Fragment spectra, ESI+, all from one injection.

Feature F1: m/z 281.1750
very strong, over 50%	221.1539 [C14H21O2+ loss of C2H4O2]; 207.1018 [C12H15O3+ loss of C4H10O]
strong, 20 to 50%	281.1758 [C16H25O4+ precursor]; 249.1489 [C15H21O3+ loss of CH4O]; 165.0912 [C10H13O2+]
medium, 5 to 20%	263.2006; 263.1635 [C16H23O3+ loss of H2O]; 236.1362; 235.1693 [C15H23O2+ loss of CH2O2]; 231.1378 [C15H19O2+ loss of CH6O2]; 225.1125 [C12H17O4+ loss of C4H8]; 205.1226 [C13H17O2+ loss of C3H8O2]; 203.1430 [C14H19O+ loss of C2H6O3]; 189.1277 [C13H17O+ loss of C3H8O3]; 189.0922; 179.1437 [C12H19O+]; 179.1068 [C11H15O2+]; 175.1122 [C12H15O+]; 161.1327 [C12H17+]; 161.0965 [C11H13O+]; 149.0962 [C10H13O+]; 137.0962 [C9H13O+]; 135.1172 [C10H15+]; 135.0807 [C9H11O+]; 133.1013 [C10H13+]; 123.0805 [C8H11O+]; 121.1015 [C9H13+]; 119.0858 [C9H11+]; 111.0805 [C7H11O+]; 109.1014 [C8H13+]; 107.0857 [C8H11+]; 105.0702 [C8H9+]; 97.0649 [C6H9O+]; 95.0858 [C7H11+]; 93.0702 [C7H9+]; 81.0702 [C6H9+]
Best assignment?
Ion C16H25O4+, likely [M+H]+ of C16H24O4; structure open. It comes off at 9.5 min.

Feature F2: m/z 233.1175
very strong, over 50%	205.1225 [C13H17O2+ loss of CO]; 149.0599 [C9H9O2+ loss of C5H8O]
strong, 20 to 50%	233.1172 [C14H17O3+ precursor]
medium, 5 to 20%	173.0961 [C12H13O+ loss of C2H4O2]; 121.0284 [C7H5O2+]
weak, up to 5%	215.1071 [C14H15O2+ loss of H2O]; 201.0909; 190.0989; 187.1119 [C13H15O+ loss of CH2O2]; 177.0908; 175.0756; 145.1012
Annotation?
The ion is C14H17O3+. Class: Organooxygen compounds. It comes off at 9.6 min.

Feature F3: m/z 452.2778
very strong, over 50%	311.2583 [C19H35O3+]
strong, 20 to 50%	417.2259; 403.2140; 385.2012; 371.2224 [C19H34NO4P+•]; 357.2067 [C18H32NO4P+•]; 339.1958 [C18H30NO3P+•]; 325.1800; 243.1384 [C16H19O2+]; 187.1120 [C13H15O+]; 183.1172 [C14H15+]; 171.1168 [C13H15+]; 161.0960 [C11H13O+]; 159.1170 [C12H15+]; 157.1015 [C12H13+]; 133.1014 [C10H13+]; 123.0808 [C8H11O+]; 121.1013 [C9H13+]; 119.0857 [C9H11+]; 109.1015 [C8H13+]; 107.0855 [C8H11+]; 105.0700 [C8H9+]; 97.0647 [C6H9O+]; 95.0855 [C7H11+]; 93.0698 [C7H9+]; 81.0703 [C6H9+]
medium, 5 to 20%	315.1955 [C20H27O3+]; 297.1853; 283.1695; 205.1225 [C13H17O2+]; 191.1062 [C12H15O2+]; 177.0909 [C11H13O2+]; 151.0757 [C9H11O2+]; 147.1171 [C11H15+]; 137.0961 [C9H13O+]; 135.0804 [C9H11O+]
What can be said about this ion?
Lipid: LPE 16:1 (C21H42NO7P, [M+H]+). Double-bond position and branching are not determined. It comes off at 9.7 min.

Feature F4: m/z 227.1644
very strong, over 50%	209.1536 [C13H21O2+ loss of H2O]; 139.0755 [C8H11O2+ loss of C5H12O]
strong, 20 to 50%	227.1645 [C13H23O3+ precursor]; 173.1328 [C13H17+ loss of 3 H2O]; 149.1328 [C11H17+ loss of C2H6O3]; 121.1013 [C9H13+]; 107.0855 [C8H11+]; 95.0857 [C7H11+]; 93.0702 [C7H9+]; 83.0859 [C6H11+]; 81.0702 [C6H9+]
medium, 5 to 20%	210.1855; 191.1790; 191.1433 [C13H19O+ loss of 2 H2O]; 177.1276 [C12H17O+ loss of CH6O2]; 171.1168; 167.1425 [C11H19O+ loss of C2H4O2]; 167.1066 [C10H15O2+ loss of C3H8O]; 157.1013 [C12H13+ loss of CH10O3]; 153.0911 [C9H13O2+ loss of C4H10O]; 151.1487 [C11H19+ loss of C2H4O3]; 149.0960 [C10H13O+ loss of C3H10O2]; 139.1118 [C9H15O+ loss of C4H8O2]; 135.1165 [C10H15+ loss of C3H8O3]; 131.0856 [C10H11+ loss of C3H12O3]; 127.0757 [C7H11O2+]; 125.0962 [C8H13O+]; 125.0601 [C7H9O2+]; 123.1170 [C9H15+]; 111.0804 [C7H11O+]; 109.1013 [C8H13+]; 99.0805 [C6H11O+]; 97.1013 [C7H13+]; 97.0650 [C6H9O+]; 90.9770; 79.0545 [C6H7+]
What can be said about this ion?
The ion is C13H23O3+. It comes off at 9.7 min.

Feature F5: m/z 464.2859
very strong, over 50%	259.1543 [C13H23O5+]; 245.1386 [C12H21O5+]
strong, 20 to 50%	429.2488 [C22H37O8+ loss of H2O + NH3]; 227.1280 [C12H19O4+]; 203.1279 [C10H19O4+]; 189.1123 [C9H17O4+]; 157.0862 [C8H13O3+]; 125.0962 [C8H13O+]; 111.0806 [C7H11O+]; 97.1013 [C7H13+]; 83.0857 [C6H11+]
medium, 5 to 20%	213.1123 [C11H17O4+]; 175.0967 [C8H15O4+]; 171.1017 [C9H15O3+]; 153.0912 [C9H13O2+]; 143.1068 [C8H15O2+]; 139.0755 [C8H11O2+]; 135.0805 [C9H11O+]; 107.0856 [C8H11+]; 93.0700 [C7H9+]
weak, up to 5%	415.2350; 185.1176 [C10H17O3+]; 157.1222; 129.0911; 121.0649; 109.1013; 95.0857; 81.0701; 79.0545
What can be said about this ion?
Ion C22H42NO9+, likely [M+NH4]+ of C22H38O9; structure open. It comes off at 9.7 min.
Ranked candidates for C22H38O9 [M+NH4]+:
  0.05 COC(=O)CCCCCCCC(=O)OCC(O)COC(=O)CCCCCCCC(=O)O (in silico)
  0.04 COC(=O)CCCCCCCC(=O)OC(CO)COC(=O)CCCCCCCC(=O)O (in silico)
  0.04 COC(=O)CCCCCCCC(=O)OCC(CO)OC(=O)CCCCCCCC(=O)O (in silico)
  0.87 other

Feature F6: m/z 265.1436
very strong, over 50%	233.1176 [C14H17O3+ loss of CH4O]; 205.1225 [C13H17O2+ loss of C2H4O2]; 129.0547 [C6H9O3+]; 101.0599 [C5H9O2+]
strong, 20 to 50%	265.1443 [C15H21O4+ precursor]; 163.0757 [C10H11O2+]
medium, 5 to 20%	247.1693; 233.1527; 205.1589; 191.1070 [C12H15O2+ loss of C3H6O2]; 187.1483 [C14H19+ loss of CH2O4]; 187.1120 [C13H15O+ loss of C2H6O3]; 177.0547 [C10H9O3+ loss of C5H12O]; 173.1328 [C13H17+ loss of C2H4O4]; 159.1170 [C12H15+]; 145.1009 [C11H13+]; 121.1014 [C9H13+]; 109.1012 [C8H13+]; 107.0856 [C8H11+]; 107.0492 [C7H7O+]; 95.0856 [C7H11+]; 81.0702 [C6H9+]
weak, up to 5%	219.1745; 215.1065; 177.0912 [C11H13O2+ loss of C4H8O2]; 173.0963 [C12H13O+ loss of C3H8O3]; 161.1327; 149.0965 [C10H13O+]; 149.0604; 147.1167 [C11H15+]; 131.0858 [C10H11+]; 123.0805 [C8H11O+]; 119.0855 [C9H11+]; 105.0700 [C8H9+]; 95.0493 [C6H7O+]; 79.0544 [C6H7+]
What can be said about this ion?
The ion is C15H21O4+. It comes off at 9.7 min.

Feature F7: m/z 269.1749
very strong, over 50%	195.1381 [C12H19O2+ loss of C3H6O2]
medium, 5 to 20%	237.1490 [C14H21O3+ loss of CH4O]; 193.1589 [C13H21O+ loss of C2H4O3]; 191.1431 [C13H19O+ loss of C2H6O3]; 167.1433 [C11H19O+]; 151.1482 [C11H19+]; 149.1327 [C11H17+]; 139.0755 [C8H11O2+]; 137.0962 [C9H13O+]; 135.0805 [C9H11O+]; 109.1013 [C8H13+]; 95.0857 [C7H11+]
weak, up to 5%	255.1590; 251.2011; 237.1140; 213.1123; 209.1537; 195.1028; 177.1279; 175.1483 [C13H19+ loss of C2H6O4]; 173.1324; 163.1486; 153.0909; 151.1118 [C10H15O+]; 135.1168; 133.1012; 125.0962 [C8H13O+]; 123.1170; 123.0802; 121.1011; 119.0860; 111.0805; 107.0856 [C8H11+]; 93.0700; 83.0858; 81.0702
Annotation?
The ion is C15H25O4+. It comes off at 9.7 min.

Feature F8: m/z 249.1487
very strong, over 50%	149.0599 [C9H9O2+]; 85.0650 [C5H9O+]
strong, 20 to 50%	249.1486 [C15H21O3+ precursor]; 217.1226 [C14H17O2+ loss of CH4O]; 175.1119 [C12H15O+ loss of C3H6O2]
medium, 5 to 20%	189.1277 [C13H17O+ loss of C2H4O2]; 121.0285 [C7H5O2+]
weak, up to 5%	189.0909; 161.0961; 147.0805; 135.0806 [C9H11O+]
Best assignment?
The ion is C15H21O3+. It comes off at 9.8 min.

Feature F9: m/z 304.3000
very strong, over 50%	304.3002 [C21H38N+ precursor]
strong, 20 to 50%	212.2375 [C14H30N+ loss of C7H8]; 91.0543 [C7H7+]
weak, up to 5%	237.1481
Annotation?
The ion is C21H38N+. Class: Benzene and substituted derivatives. It comes off at 9.8 min.

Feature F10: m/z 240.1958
very strong, over 50%	240.1961 [C14H26NO2+ precursor]; 173.1326 [C13H17+ loss of CH9NO2]; 131.0856 [C10H11+]; 107.0856 [C8H11+]; 95.0856 [C7H11+]; 93.0700 [C7H9+]; 81.0701 [C6H9+]
strong, 20 to 50%	191.1430 [C13H19O+ loss of CH7NO]; 163.1482 [C12H19+ loss of C2H7NO2]; 149.1327 [C11H17+ loss of C3H9NO2]; 147.1169 [C11H15+ loss of C3H11NO2]; 121.1013 [C9H13+]; 100.1121 [C6H14N+]; 79.0545 [C6H7+]
medium, 5 to 20%	223.1697 [C14H23O2+ loss of NH3]; 208.1696 [C13H22NO+ loss of CH4O]; 190.1590 [C13H20N+ loss of CH6O2]; 167.1544; 145.1012 [C11H13+ loss of C3H13NO2]; 133.1012; 126.1279 [C8H16N+]; 126.0914 [C7H12NO+]; 123.0805 [C8H11O+]; 119.0857 [C9H11+]; 117.0700 [C9H9+]; 114.0914 [C6H12NO+]; 111.0806 [C7H11O+]; 109.1012 [C8H13+]; 109.0647 [C7H9O+]; 105.0701 [C8H9+]; 100.0757 [C5H10NO+]; 97.0648 [C6H9O+]; 91.0543 [C7H7+]; 85.0649 [C5H9O+]; 84.0809 [C5H10N+]; 83.0856 [C6H11+]
What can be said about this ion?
Best ion formula, uncertain: C14H26NO2+. It comes off at 9.8 min.

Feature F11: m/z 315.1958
very strong, over 50%	149.0599 [C9H9O2+]
strong, 20 to 50%	105.0336 [C7H5O+]
medium, 5 to 20%	315.1959 [C20H27O3+ precursor]; 297.1844 [C20H25O2+ loss of H2O]; 279.1745 [C20H23O+ loss of 2 H2O]; 241.1224 [C16H17O2+ loss of C4H10O]; 223.1121; 137.0963 [C9H13O+]; 109.1013 [C8H13+]; 95.0857 [C7H11+]
weak, up to 5%	269.1902; 261.1648; 237.1284; 211.1119 [C15H15O+]; 197.1325; 195.1171 [C15H15+]; 185.0962 [C13H13O+]; 159.0806; 145.1013; 121.1015; 111.1169; 107.0857; 81.0700
Identity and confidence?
The ion is C20H27O3+. It comes off at 9.8 min.

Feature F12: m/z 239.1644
very strong, over 50%	139.0755 [C8H11O2+]; 95.0493 [C6H7O+]
strong, 20 to 50%	239.1637 [C14H23O3+ precursor]; 207.1381 [C13H19O2+ loss of CH4O]; 109.0649 [C7H9O+]; 85.0650 [C5H9O+]
medium, 5 to 20%	193.1226 [C12H17O2+ loss of C2H6O]; 189.1274 [C13H17O+ loss of CH6O2]; 183.1025 [C10H15O3+ loss of C4H8]; 179.1429 [C12H19O+ loss of C2H4O2]; 175.1118 [C12H15O+ loss of C2H8O2]; 169.0863 [C9H13O3+ loss of C5H10]; 165.1279 [C11H17O+ loss of C3H6O2]; 165.0912 [C10H13O2+ loss of C4H10O]; 157.1017 [C12H13+ loss of C2H10O3]; 151.0756 [C9H11O2+ loss of C5H12O]; 147.1170 [C11H15+ loss of C3H8O3]; 147.0807; 137.0962 [C9H13O+]; 133.1012 [C10H13+]; 123.0806 [C8H11O+]; 121.0652 [C8H9O+]; 119.0856 [C9H11+]; 111.0806 [C7H11O+]; 105.0700 [C8H9+]; 95.0857 [C7H11+]; 93.0698 [C7H9+]; 91.0545 [C7H7+]; 89.0598; 81.0701 [C6H9+]; 79.0544 [C6H7+]
weak, up to 5%	221.1169; 163.1118 [C11H15O+ loss of C3H8O2]; 133.0649; 121.1013 [C9H13+]; 107.0856 [C8H11+]
Annotation?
The ion is C14H23O3+. It comes off at 9.8 min.

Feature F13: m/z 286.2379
very strong, over 50%	254.2116 [C15H28NO2+ loss of CH4O]
medium, 5 to 20%	236.2010 [C15H26NO+ loss of CH6O2]; 209.1901 [C14H25O+ loss of C2H7NO2]; 208.2061 [C14H26N+ loss of C2H6O3]; 191.1795 [C14H23+ loss of C2H9NO3]; 152.1435 [C10H18N+]; 135.1168 [C10H15+]; 121.1012 [C9H13+]; 109.1012 [C8H13+]; 95.0856 [C7H11+]; 81.0701 [C6H9+]
weak, up to 5%	286.2379 [C16H32NO3+ precursor]; 237.1851; 226.2167; 218.1904; 201.1638; 166.1592; 149.1326; 138.1277 [C9H16N+]; 124.1121; 123.1168; 111.1168; 107.0856; 97.1012; 97.0649; 93.0699; 83.0857 [C6H11+]
Best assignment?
The ion is C16H32NO3+. It comes off at 9.9 min.

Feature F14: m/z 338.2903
very strong, over 50%	89.0598
strong, 20 to 50%	321.2640 [C17H37O5+ loss of NH3]; 195.1229 [C8H19O5+]; 133.0860
medium, 5 to 20%	215.2009; 177.1123; 151.0967 [C6H15O4+]; 85.1014 [C6H13+]
weak, up to 5%	107.0704 [C4H11O3+]
Identity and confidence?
Ion C17H40NO5+, likely [M+NH4]+ of C17H36O5; structure open. Class: Organooxygen compounds. It comes off at 9.9 min.
Ranked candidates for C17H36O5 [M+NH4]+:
  0.34 2-[2-[2-(2-nonoxyethoxy)ethoxy]ethoxy]ethanol, CCCCCCCCCOCCOCCOCCOCCO
  0.06 2-[2-[2-[2-(7-methyloctoxy)ethoxy]ethoxy]ethoxy]ethanol, CC(C)CCCCCCOCCOCCOCCOCCO
  0.60 other

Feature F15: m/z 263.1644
very strong, over 50%	189.1276 [C13H17O+ loss of C3H6O2]
strong, 20 to 50%	231.1383 [C15H19O2+ loss of CH4O]; 185.1328 [C14H17+ loss of C2H6O3]
medium, 5 to 20%	189.0917 [C12H13O2+ loss of C4H10O]; 171.1171 [C13H15+ loss of C3H8O3]; 145.1014 [C11H13+]
weak, up to 5%	263.1648 [C16H23O3+ precursor]; 203.1433; 187.1486; 173.0963; 171.0806; 170.1091; 157.1014; 149.0600 [C9H9O2+]; 143.0858 [C11H11+]; 131.0859
Identity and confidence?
The ion is C16H23O3+. It comes off at 9.9 min.

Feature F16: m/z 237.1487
very strong, over 50%	237.1486 [C14H21O3+ precursor]
strong, 20 to 50%	219.1386 [C14H19O2+ loss of H2O]; 153.0912 [C9H13O2+ loss of C5H8O]
medium, 5 to 20%	219.1745; 209.1537 [C13H21O2+ loss of CO]; 205.1228; 191.1429 [C13H19O+ loss of CH2O2]; 177.1636; 177.1275 [C12H17O+ loss of C2H4O2]; 177.0912 [C11H13O2+ loss of C3H8O]; 175.1487 [C13H19+ loss of CH2O3]; 173.1328 [C13H17+ loss of CH2O2 + H2O]; 163.0751 [C10H11O2+ loss of C4H10O]; 161.1323 [C12H17+ loss of C2H4O3]; 159.1175 [C12H15+ loss of C2H6O3]; 149.0964 [C10H13O+ loss of C4H8O2]; 145.1013 [C11H13+ loss of C3H8O3]; 135.1168 [C10H15+]; 135.0807 [C9H11O+]; 133.1011 [C10H13+]; 131.0857 [C10H11+]; 127.0754; 123.0805 [C8H11O+]; 121.1015 [C9H13+]; 119.0855 [C9H11+]; 109.1011 [C8H13+]; 109.0647 [C7H9O+]; 107.0857 [C8H11+]; 95.0858 [C7H11+]; 93.0700 [C7H9+]; 81.0702 [C6H9+]
weak, up to 5%	201.1637; 137.0957; 121.0648 [C8H9O+]; 111.0803 [C7H11O+]; 105.0700 [C8H9+]
Best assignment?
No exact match. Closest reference: Terrecyclic Acid, C=C1C(=O)CC2C3CCC(C(=O)O)C12CC3(C)C ([M+H]+ 249.1485), shifted by -12.0000 (-C). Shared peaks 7, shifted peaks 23. So [M+H]+ of C14H20O3. Treat the relationship as a lead only. It comes off at 9.9 min.

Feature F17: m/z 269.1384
very strong, over 50%	209.1173 [C12H17O3+ loss of C2H4O2]
strong, 20 to 50%	237.1123 [C13H17O4+ loss of CH4O]
medium, 5 to 20%	191.1068 [C12H15O2+ loss of C2H6O3]; 181.1224 [C11H17O2+ loss of C3H4O3]; 181.0496 [C9H9O4+ loss of C5H12O]; 153.0547 [C8H9O3+]; 115.0390 [C5H7O3+]; 111.0441 [C6H7O2+]
weak, up to 5%	269.1391 [C14H21O5+ precursor]; 251.1277; 219.1017; 163.1118; 125.0598
What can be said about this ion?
The ion is C14H21O5+. It comes off at 10.0 min.

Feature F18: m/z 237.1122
very strong, over 50%	209.1173 [C12H17O3+ loss of CO]
strong, 20 to 50%	153.0547 [C8H9O3+ loss of C5H8O]; 111.0441 [C6H7O2+]
medium, 5 to 20%	237.1122 [C13H17O4+ precursor]; 191.1067 [C12H15O2+ loss of CH2O2]; 181.1223 [C11H17O2+ loss of C2O2]; 181.0496 [C9H9O4+ loss of C4H8]; 125.0598 [C7H9O2+]; 83.0493 [C5H7O+]
weak, up to 5%	219.1016; 195.1015; 163.1119 [C11H15O+ loss of C2H2O3]; 163.0391; 135.0441; 109.0285; 107.0492
Annotation?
The ion is C13H17O4+. It comes off at 10.0 min.

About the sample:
Source given for the study: Ocean Environmental Samples
Acquired on: Q Exactive
This injection: method: Q Exactive LC-MS
Project: 220420 PlumesBlooms EnvMetabOrbi
Tags: Ocean
Accession: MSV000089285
